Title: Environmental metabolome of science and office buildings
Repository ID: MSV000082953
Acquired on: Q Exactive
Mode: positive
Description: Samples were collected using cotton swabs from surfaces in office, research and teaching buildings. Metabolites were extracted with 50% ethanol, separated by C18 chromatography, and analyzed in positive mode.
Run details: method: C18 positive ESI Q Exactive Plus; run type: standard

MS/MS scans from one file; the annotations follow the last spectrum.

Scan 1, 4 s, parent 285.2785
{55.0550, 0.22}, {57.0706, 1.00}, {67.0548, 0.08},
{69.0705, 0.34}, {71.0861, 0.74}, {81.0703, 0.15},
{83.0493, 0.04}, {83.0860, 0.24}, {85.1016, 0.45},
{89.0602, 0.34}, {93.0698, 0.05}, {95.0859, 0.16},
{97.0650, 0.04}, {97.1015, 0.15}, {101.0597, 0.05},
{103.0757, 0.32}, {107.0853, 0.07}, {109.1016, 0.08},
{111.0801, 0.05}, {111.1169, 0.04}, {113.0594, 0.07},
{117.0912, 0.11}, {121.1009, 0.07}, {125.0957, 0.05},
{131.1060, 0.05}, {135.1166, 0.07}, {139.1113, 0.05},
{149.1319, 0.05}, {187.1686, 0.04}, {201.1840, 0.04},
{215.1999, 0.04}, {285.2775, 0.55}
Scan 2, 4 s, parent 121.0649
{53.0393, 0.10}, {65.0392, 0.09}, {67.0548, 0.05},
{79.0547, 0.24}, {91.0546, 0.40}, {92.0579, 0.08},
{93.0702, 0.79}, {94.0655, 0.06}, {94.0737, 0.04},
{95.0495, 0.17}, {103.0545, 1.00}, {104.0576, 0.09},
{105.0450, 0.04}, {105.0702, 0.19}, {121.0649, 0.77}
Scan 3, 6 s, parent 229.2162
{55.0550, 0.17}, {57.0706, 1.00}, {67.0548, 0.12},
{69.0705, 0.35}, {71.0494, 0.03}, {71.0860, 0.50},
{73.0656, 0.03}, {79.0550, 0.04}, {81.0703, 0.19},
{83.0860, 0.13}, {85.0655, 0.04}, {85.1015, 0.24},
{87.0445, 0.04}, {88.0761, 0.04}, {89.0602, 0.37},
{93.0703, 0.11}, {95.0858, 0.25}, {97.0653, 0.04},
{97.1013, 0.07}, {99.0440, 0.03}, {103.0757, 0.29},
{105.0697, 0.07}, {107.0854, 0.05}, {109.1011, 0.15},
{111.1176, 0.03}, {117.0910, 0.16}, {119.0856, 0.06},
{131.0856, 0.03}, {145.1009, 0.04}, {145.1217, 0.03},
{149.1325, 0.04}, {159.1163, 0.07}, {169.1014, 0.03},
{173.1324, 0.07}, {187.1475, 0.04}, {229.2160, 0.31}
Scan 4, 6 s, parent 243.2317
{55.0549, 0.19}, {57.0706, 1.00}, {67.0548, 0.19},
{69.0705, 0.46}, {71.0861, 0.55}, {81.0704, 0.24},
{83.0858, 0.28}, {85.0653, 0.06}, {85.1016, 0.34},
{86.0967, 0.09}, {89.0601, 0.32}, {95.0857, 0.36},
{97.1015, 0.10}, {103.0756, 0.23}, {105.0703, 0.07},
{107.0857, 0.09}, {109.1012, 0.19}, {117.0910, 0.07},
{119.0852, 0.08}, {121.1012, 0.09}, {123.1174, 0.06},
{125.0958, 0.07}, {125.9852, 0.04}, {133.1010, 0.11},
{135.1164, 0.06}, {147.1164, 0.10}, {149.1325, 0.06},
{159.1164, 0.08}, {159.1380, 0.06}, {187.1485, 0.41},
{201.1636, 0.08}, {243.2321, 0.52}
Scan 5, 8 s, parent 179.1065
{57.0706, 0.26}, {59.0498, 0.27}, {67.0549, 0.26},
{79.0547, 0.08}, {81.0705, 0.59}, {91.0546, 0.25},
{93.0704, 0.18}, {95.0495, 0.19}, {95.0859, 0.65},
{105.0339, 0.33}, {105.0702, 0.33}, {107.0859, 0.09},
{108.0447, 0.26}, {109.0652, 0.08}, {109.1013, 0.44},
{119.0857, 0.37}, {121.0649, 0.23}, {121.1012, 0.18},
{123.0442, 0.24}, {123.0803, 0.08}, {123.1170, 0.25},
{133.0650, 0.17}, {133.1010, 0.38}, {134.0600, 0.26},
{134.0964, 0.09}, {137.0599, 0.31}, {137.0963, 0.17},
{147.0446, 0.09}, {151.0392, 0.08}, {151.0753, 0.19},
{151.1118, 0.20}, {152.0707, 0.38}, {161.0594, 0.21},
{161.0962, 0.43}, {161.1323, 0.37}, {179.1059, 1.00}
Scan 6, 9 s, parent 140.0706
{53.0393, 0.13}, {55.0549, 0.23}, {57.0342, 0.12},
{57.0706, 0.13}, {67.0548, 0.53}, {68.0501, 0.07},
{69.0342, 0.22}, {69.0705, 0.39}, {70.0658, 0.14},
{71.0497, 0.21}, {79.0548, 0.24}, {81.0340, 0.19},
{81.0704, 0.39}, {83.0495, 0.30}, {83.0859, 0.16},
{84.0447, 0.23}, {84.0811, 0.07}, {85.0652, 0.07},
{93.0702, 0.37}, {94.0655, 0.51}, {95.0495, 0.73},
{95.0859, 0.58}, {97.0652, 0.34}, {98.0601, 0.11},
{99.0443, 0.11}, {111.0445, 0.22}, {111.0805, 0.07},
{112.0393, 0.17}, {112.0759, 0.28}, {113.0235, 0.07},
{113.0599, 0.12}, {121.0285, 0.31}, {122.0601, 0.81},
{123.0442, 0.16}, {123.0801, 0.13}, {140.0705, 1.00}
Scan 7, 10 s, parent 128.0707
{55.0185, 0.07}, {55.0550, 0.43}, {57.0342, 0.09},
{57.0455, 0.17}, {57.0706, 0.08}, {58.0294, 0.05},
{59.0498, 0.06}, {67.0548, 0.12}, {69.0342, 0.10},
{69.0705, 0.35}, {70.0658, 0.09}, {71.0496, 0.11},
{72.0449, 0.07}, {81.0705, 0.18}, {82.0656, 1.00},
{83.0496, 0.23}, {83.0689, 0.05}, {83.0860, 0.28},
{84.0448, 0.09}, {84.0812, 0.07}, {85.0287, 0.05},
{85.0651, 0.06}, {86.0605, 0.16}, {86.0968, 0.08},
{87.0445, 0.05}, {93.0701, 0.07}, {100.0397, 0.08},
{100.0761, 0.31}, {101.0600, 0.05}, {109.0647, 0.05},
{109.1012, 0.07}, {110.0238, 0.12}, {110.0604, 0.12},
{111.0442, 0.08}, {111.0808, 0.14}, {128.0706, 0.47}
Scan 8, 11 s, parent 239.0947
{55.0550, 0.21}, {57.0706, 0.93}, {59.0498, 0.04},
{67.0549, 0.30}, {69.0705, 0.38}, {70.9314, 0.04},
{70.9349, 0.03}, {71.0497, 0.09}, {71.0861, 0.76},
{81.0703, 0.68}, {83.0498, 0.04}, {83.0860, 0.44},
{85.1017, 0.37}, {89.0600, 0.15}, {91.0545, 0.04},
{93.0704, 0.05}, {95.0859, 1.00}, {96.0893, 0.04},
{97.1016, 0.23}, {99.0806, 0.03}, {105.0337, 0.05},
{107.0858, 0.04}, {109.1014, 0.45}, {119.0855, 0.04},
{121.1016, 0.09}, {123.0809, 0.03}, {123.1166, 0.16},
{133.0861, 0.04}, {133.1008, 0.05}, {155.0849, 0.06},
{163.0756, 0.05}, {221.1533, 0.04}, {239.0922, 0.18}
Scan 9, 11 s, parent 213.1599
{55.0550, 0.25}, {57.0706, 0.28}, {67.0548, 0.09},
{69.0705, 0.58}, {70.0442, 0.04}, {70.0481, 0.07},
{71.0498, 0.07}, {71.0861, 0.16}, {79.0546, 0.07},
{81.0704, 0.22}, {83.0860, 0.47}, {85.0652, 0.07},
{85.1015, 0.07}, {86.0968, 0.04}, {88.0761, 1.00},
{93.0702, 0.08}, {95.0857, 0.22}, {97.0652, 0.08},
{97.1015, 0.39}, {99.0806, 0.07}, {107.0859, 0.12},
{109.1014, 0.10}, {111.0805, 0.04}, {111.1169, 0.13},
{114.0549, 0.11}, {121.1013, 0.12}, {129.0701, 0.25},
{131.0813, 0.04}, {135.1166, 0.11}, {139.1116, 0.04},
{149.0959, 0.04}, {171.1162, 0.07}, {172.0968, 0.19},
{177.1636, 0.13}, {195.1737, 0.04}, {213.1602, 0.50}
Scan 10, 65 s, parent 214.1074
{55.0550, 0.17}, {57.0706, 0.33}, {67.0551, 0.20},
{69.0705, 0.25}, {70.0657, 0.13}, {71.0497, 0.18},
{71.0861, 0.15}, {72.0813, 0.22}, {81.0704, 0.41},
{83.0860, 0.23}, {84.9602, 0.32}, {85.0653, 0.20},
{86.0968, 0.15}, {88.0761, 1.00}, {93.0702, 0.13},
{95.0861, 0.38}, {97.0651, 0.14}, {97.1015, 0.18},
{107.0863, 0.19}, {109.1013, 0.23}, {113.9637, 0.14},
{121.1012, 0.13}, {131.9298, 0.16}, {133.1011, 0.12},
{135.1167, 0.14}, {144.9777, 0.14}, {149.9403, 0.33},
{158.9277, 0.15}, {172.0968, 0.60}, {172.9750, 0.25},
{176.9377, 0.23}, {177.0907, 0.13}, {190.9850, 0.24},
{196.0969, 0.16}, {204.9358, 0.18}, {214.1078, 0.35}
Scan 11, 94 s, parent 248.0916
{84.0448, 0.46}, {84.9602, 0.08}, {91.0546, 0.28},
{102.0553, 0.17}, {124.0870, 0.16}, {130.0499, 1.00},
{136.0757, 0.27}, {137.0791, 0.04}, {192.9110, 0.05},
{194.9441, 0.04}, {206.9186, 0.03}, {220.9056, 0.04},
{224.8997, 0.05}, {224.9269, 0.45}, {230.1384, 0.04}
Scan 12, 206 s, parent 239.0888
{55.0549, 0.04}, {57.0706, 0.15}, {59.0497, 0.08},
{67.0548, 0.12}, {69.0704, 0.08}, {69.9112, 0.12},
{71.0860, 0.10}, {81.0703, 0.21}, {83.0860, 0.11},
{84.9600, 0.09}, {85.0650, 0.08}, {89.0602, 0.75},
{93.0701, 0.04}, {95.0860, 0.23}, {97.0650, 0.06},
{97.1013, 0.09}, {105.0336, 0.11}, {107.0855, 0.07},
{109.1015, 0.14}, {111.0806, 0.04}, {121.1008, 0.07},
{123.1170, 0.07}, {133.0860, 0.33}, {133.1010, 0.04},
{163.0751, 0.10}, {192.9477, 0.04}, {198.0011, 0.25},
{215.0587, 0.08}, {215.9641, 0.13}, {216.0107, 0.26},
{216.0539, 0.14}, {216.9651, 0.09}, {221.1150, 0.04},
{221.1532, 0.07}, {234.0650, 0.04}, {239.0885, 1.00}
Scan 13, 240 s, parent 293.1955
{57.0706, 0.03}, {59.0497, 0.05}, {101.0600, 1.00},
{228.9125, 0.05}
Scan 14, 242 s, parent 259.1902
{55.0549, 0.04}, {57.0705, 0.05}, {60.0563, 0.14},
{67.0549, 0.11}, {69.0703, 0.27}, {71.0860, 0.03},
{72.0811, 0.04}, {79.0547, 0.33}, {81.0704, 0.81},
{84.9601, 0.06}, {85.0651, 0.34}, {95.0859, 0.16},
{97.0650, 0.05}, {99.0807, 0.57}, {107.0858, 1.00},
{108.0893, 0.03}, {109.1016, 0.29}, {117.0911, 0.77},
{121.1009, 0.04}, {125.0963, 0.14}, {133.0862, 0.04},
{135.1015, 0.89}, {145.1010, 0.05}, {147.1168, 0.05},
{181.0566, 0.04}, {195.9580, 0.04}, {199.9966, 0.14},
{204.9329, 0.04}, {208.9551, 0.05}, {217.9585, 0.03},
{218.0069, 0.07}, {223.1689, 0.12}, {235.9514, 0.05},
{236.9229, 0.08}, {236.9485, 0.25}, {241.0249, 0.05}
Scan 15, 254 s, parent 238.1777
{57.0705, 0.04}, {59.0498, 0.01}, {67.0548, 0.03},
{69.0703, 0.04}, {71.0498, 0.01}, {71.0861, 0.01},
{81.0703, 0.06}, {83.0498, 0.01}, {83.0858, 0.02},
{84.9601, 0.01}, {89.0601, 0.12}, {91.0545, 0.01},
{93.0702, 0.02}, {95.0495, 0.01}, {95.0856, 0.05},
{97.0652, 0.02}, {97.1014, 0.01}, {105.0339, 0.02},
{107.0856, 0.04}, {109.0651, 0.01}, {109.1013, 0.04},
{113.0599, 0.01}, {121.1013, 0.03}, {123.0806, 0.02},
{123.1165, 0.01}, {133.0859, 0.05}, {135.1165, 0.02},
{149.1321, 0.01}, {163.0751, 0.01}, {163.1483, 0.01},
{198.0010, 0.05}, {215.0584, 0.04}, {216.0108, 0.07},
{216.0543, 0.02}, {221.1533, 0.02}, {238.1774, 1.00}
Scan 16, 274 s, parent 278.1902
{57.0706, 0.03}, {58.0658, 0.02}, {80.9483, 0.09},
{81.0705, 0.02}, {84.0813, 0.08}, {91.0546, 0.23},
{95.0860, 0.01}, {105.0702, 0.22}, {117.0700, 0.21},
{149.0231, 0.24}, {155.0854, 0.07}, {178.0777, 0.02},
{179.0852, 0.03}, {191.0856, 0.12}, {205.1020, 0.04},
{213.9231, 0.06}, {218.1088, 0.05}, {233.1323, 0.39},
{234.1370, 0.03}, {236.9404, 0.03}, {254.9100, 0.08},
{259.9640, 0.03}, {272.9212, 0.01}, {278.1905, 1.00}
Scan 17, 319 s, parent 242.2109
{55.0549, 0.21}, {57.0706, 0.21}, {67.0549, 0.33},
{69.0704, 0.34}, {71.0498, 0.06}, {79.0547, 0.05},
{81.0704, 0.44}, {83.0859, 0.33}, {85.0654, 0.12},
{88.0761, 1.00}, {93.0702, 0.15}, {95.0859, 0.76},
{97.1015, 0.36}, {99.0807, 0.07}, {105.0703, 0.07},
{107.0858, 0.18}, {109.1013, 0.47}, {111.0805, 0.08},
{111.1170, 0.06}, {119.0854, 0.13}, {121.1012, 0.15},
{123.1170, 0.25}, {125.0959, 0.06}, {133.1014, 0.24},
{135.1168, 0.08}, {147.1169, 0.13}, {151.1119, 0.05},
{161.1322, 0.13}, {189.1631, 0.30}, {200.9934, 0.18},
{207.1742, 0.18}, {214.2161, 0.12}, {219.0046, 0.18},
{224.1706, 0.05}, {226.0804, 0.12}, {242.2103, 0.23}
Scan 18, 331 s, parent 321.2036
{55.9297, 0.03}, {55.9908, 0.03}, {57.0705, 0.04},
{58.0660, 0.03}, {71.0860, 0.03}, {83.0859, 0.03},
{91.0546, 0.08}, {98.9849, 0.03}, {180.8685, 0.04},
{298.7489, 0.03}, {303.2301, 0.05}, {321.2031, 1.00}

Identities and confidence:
1 (285.2785): Formula C18H36O2, ion [M+H]+. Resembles Methyl heptadecanoate (CCCCCCCCCCCCCCCCC(=O)OC) but not peak for peak; possibly an isomer. Branching and double-bond position are not determined by this spectrum. Belongs to Lipids and lipid-like molecules > Fatty Acyls.
Peaks:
  57.0706 = C4H9+
  67.0548 = C5H7+
  69.0705 = C5H9+
  71.0861 = C5H11+
  81.0703 = C6H9+
  83.0860 = C6H11+
  95.0859 = C7H11+
  103.0757 = C5H11O2+
  285.2775 = C18H37O2+ (precursor)
2 (121.0649): The ion is C8H9O+. Class: Benzene and substituted derivatives. May be an in-source fragment of 5.
Peaks:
  53.0393 = C4H5+
  65.0392 = C5H5+
  67.0548 = C5H7+
  79.0547 = C6H7+
  91.0546 = C7H7+
  93.0702 = C7H9+
  95.0495 = C6H7O+
  103.0545 = C8H7+
  121.0649 = C8H9O+ (precursor)
3 (229.2162): Tentative: Myristic acid (C14H28O2, [M+H]+), CCCCCCCCCCCCCC(=O)O, or a close isomer. The spectrum does not place double bonds or branches.
Peaks:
  55.0550 = C4H7+
  57.0706 = C4H9+
  69.0705 = C5H9+
  71.0494 = C4H7O+
  71.0860 = C5H11+
  73.0656 = C4H9O+
  79.0550 = C6H7+
  81.0703 = C6H9+
  83.0860 = C6H11+
  85.1015 = C6H13+
  95.0858 = C7H11+
  97.1013 = C7H13+
  103.0757 = C5H11O2+
  229.2160 = C14H29O2+ (precursor)
4 (243.2317): Level 3: C15H30O2 | [M+H]+ | Pentadecanoic acid or isomer | CCCCCCCCCCCCCCC(=O)O Lipid shorthand: FA 15:0. Branching and double-bond position are not determined by this spectrum.
Peaks:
  55.0549 = C4H7+
  57.0706 = C4H9+
  67.0548 = C5H7+
  69.0705 = C5H9+
  71.0861 = C5H11+
  81.0704 = C6H9+
  83.0858 = C6H11+
  85.1016 = C6H13+
  95.0857 = C7H11+
  97.1015 = C7H13+
  103.0756 = C5H11O2+
  117.0910 = C6H13O2+
  243.2321 = C15H31O2+ (precursor)
5 (179.1065): The ion is C11H15O2+.
Peaks:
  57.0706 = C4H9+
  59.0498 = C3H7O+
  67.0549 = C5H7+
  79.0547 = C6H7+
  81.0705 = C6H9+
  91.0546 = C7H7+
  93.0704 = C7H9+
  95.0495 = C6H7O+
  95.0859 = C7H11+
  105.0339 = C7H5O+
  105.0702 = C8H9+
  107.0859 = C8H11+
  109.0652 = C7H9O+
  109.1013 = C8H13+
  119.0857 = C9H11+
  121.0649 = C8H9O+
  121.1012 = C9H13+
  123.0442 = C7H7O2+
  123.0803 = C8H11O+
  123.1170 = C9H15+
  133.0650 = C9H9O+
  133.1010 = C10H13+
  137.0599 = C8H9O2+
  137.0963 = C9H13O+
  151.0753 = C9H11O2+
  151.1118 = C10H15O+
  161.0962 = C11H13O+
  179.1059 = C11H15O2+ (precursor)
6 (140.0706): The ion is C7H10NO2+.
Peaks:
  53.0393 = C4H5+
  55.0549 = C4H7+
  57.0342 = C3H5O+
  57.0706 = C4H9+
  67.0548 = C5H7+
  68.0501 = C4H6N+
  69.0342 = C4H5O+
  69.0705 = C5H9+
  70.0658 = C4H8N+
  71.0497 = C4H7O+
  79.0548 = C6H7+
  81.0340 = C5H5O+
  81.0704 = C6H9+
  83.0495 = C5H7O+
  84.0447 = C4H6NO+
  84.0811 = C5H10N+
  85.0652 = C5H9O+
  94.0655 = C6H8N+
  95.0495 = C6H7O+
  97.0652 = C6H9O+
  98.0601 = C5H8NO+
  99.0443 = C5H7O2+
  111.0445 = C6H7O2+
  112.0393 = C5H6NO2+
  112.0759 = C6H10NO+
  113.0599 = C6H9O2+
  122.0601 = C7H8NO+
  123.0442 = C7H7O2+
  140.0705 = C7H10NO2+ (precursor)
7 (128.0707): The ion is C6H10NO2+.
Peaks:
  55.0185 = C3H3O+
  55.0550 = C4H7+
  57.0342 = C3H5O+
  57.0706 = C4H9+
  58.0294 = C2H4NO+
  59.0498 = C3H7O+
  67.0548 = C5H7+
  69.0342 = C4H5O+
  69.0705 = C5H9+
  70.0658 = C4H8N+
  71.0496 = C4H7O+
  72.0449 = C3H6NO+
  82.0656 = C5H8N+
  83.0496 = C5H7O+
  84.0448 = C4H6NO+
  84.0812 = C5H10N+
  85.0287 = C4H5O2+
  85.0651 = C5H9O+
  86.0605 = C4H8NO+
  87.0445 = C4H7O2+
  100.0397 = C4H6NO2+
  100.0761 = C5H10NO+
  101.0600 = C5H9O2+
  110.0604 = C6H8NO+
  111.0442 = C6H7O2+
  128.0706 = C6H10NO2+ (precursor)
8 (239.0947): Precursor ion composition C9H19O5S+; no structure assigned.
Peaks:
  55.0550 = C4H7+
  57.0706 = C4H9+
  67.0549 = C5H7+
  69.0705 = C5H9+
  71.0497 = C4H7O+
  71.0861 = C5H11+
  81.0703 = C6H9+
  83.0860 = C6H11+
  85.1017 = C6H13+
  89.0600 = C4H9O2+
  91.0545 = C7H7+
  93.0704 = C7H9+
  95.0859 = C7H11+
  97.1016 = C7H13+
  105.0337 = C7H5O+
  109.1014 = C8H13+
  121.1016 = C9H13+
  123.1166 = C9H15+
9 (213.1599): C11H21N2O2+; most likely C11H20N2O2 as [M+H]+. No structure assigned.
Peaks:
  55.0550 = C4H7+
  57.0706 = C4H9+
  67.0548 = C5H7+
  69.0705 = C5H9+
  71.0498 = C4H7O+
  71.0861 = C5H11+
  79.0546 = C6H7+
  81.0704 = C6H9+
  83.0860 = C6H11+
  85.0652 = C5H9O+
  85.1015 = C6H13+
  88.0761 = C4H10NO+
  93.0702 = C7H9+
  95.0857 = C7H11+
  97.0652 = C6H9O+
  97.1015 = C7H13+
  99.0806 = C6H11O+
  107.0859 = C8H11+
  109.1014 = C8H13+
  111.0805 = C7H11O+
  111.1169 = C8H15+
  114.0549 = C5H8NO2+
  121.1013 = C9H13+
  135.1166 = C10H15+
  213.1602 = C11H21N2O2+ (precursor)
Candidates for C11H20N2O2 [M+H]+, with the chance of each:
  N-cyclohexylmorpholine-4-carboxamide, O=C(NC1CCCCC1)N1CCOCC1 (0.28)
  not listed (0.72)
10 (214.1074): The ion is C10H16NO4+.
Peaks:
  55.0550 = C4H7+
  57.0706 = C4H9+
  67.0551 = C5H7+
  69.0705 = C5H9+
  71.0497 = C4H7O+
  71.0861 = C5H11+
  81.0704 = C6H9+
  83.0860 = C6H11+
  85.0653 = C5H9O+
  93.0702 = C7H9+
  95.0861 = C7H11+
  97.0651 = C6H9O+
  97.1015 = C7H13+
  107.0863 = C8H11+
  109.1013 = C8H13+
  121.1012 = C9H13+
  172.0968 = C8H14NO3+
  196.0969 = C10H14NO3+
  214.1078 = C10H16NO4+ (precursor)
11 (248.0916): The ion is C13H14NO4+. Class: Carboxylic acids and derivatives.
Peaks:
  84.0448 = C4H6NO+
  91.0546 = C7H7+
  102.0553 = C4H8NO2+
  130.0499 = C5H8NO3+
  136.0757 = C8H10NO+
Candidates, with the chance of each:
  N-Phenylacetylglutamic acid, O=C(O)CCC(NC(=O)Cc1ccccc1)C(=O)O as [M+H-H2O]+ (0.30)
  5-oxo-1-(2-phenylacetyl)pyrrolidine-2-carboxylic acid, O=C(O)C1CCC(=O)N1C(=O)Cc1ccccc1 as [M+H]+ (0.04)
  N-(2,6-dioxooxan-3-yl)-2-phenylacetamide, O=C(Cc1ccccc1)NC1CCC(=O)OC1=O as [M+H]+ (0.03)
  not listed (0.63)
12 (239.0888): The ion is C10H16NaO5+. Another ion of the same compound would help confirm this.
Peaks:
  55.0549 = C4H7+
  57.0706 = C4H9+
  59.0497 = C3H7O+
  67.0548 = C5H7+
  69.0704 = C5H9+
  71.0860 = C5H11+
  81.0703 = C6H9+
  83.0860 = C6H11+
  85.0650 = C5H9O+
  89.0602 = C4H9O2+
  93.0701 = C7H9+
  95.0860 = C7H11+
  97.0650 = C6H9O+
  97.1013 = C7H13+
  105.0336 = C7H5O+
  107.0855 = C8H11+
  109.1015 = C8H13+
  111.0806 = C7H11O+
  121.1008 = C9H13+
  133.0860 = C6H13O3+
  163.0751 = C10H11O2+
  239.0885 = C10H16NaO5+ (precursor)
13 (293.1955): C14H29O6+; most likely C14H28O6 as [M+H]+. No structure assigned.
Peaks:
  59.0497 = C3H7O+
  101.0600 = C5H9O2+
14 (259.1902): C14H27O4+; most likely C14H26O4 as [M+H]+. No structure assigned.
Peaks:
  55.0549 = C4H7+
  57.0705 = C4H9+
  67.0549 = C5H7+
  69.0703 = C5H9+
  79.0547 = C6H7+
  81.0704 = C6H9+
  85.0651 = C5H9O+
  95.0859 = C7H11+
  97.0650 = C6H9O+
  99.0807 = C6H11O+
  107.0858 = C8H11+
  109.1016 = C8H13+
  117.0911 = C6H13O2+
  121.1009 = C9H13+
  125.0963 = C8H13O+
  135.1015 = C6H15O3+
  145.1010 = C11H13+
  147.1168 = C11H15+
  223.1689 = C14H23O2+
15 (238.1777): The ion is C12H25NNaO2+. Another ion of the same compound would help confirm this.
Peaks:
  57.0705 = C4H9+
  59.0498 = C3H7O+
  67.0548 = C5H7+
  69.0703 = C5H9+
  71.0498 = C4H7O+
  71.0861 = C5H11+
  81.0703 = C6H9+
  83.0498 = C5H7O+
  83.0858 = C6H11+
  91.0545 = C7H7+
  93.0702 = C7H9+
  95.0495 = C6H7O+
  95.0856 = C7H11+
  97.0652 = C6H9O+
  97.1014 = C7H13+
  107.0856 = C8H11+
  109.0651 = C7H9O+
  109.1013 = C8H13+
  113.0599 = C6H9O2+
  121.1013 = C9H13+
  123.0806 = C8H11O+
  123.1165 = C9H15+
  135.1165 = C10H15+
  149.1321 = C11H17+
  163.1483 = C12H19+
  238.1774 = C12H25NNaO2+ (precursor)
16 (278.1902): The ion is C20H24N+. Class: Dibenzocycloheptenes.
Peaks:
  57.0706 = C4H9+
  58.0658 = C3H8N+
  81.0705 = C6H9+
  84.0813 = C5H10N+
  91.0546 = C7H7+
  105.0702 = C8H9+
  117.0700 = C9H9+
  155.0854 = C12H11+
  179.0852 = C14H11+
  191.0856 = C15H11+
  205.1020 = C16H13+
  218.1088 = C17H14+•
  233.1323 = C18H17+
  278.1905 = C20H24N+ (precursor)
17 (242.2109): The ion is C14H28NO2+.
Peaks:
  55.0549 = C4H7+
  57.0706 = C4H9+
  67.0549 = C5H7+
  69.0704 = C5H9+
  71.0498 = C4H7O+
  79.0547 = C6H7+
  81.0704 = C6H9+
  83.0859 = C6H11+
  85.0654 = C5H9O+
  93.0702 = C7H9+
  95.0859 = C7H11+
  97.1015 = C7H13+
  99.0807 = C6H11O+
  105.0703 = C8H9+
  107.0858 = C8H11+
  109.1013 = C8H13+
  111.0805 = C7H11O+
  111.1170 = C8H15+
  119.0854 = C9H11+
  121.1012 = C9H13+
  123.1170 = C9H15+
  125.0959 = C8H13O+
  133.1014 = C10H13+
  147.1169 = C11H15+
  161.1322 = C12H17+
  207.1742 = C14H23O+
  214.2161 = C13H28NO+
  242.2103 = C14H28NO2+ (precursor)
18 (321.2036): The ion is C17H30NaO4+. Another ion of the same compound would help confirm this.
Peaks:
  57.0705 = C4H9+
  71.0860 = C5H11+
  83.0859 = C6H11+
  91.0546 = C7H7+
  321.2031 = C17H30NaO4+ (precursor)
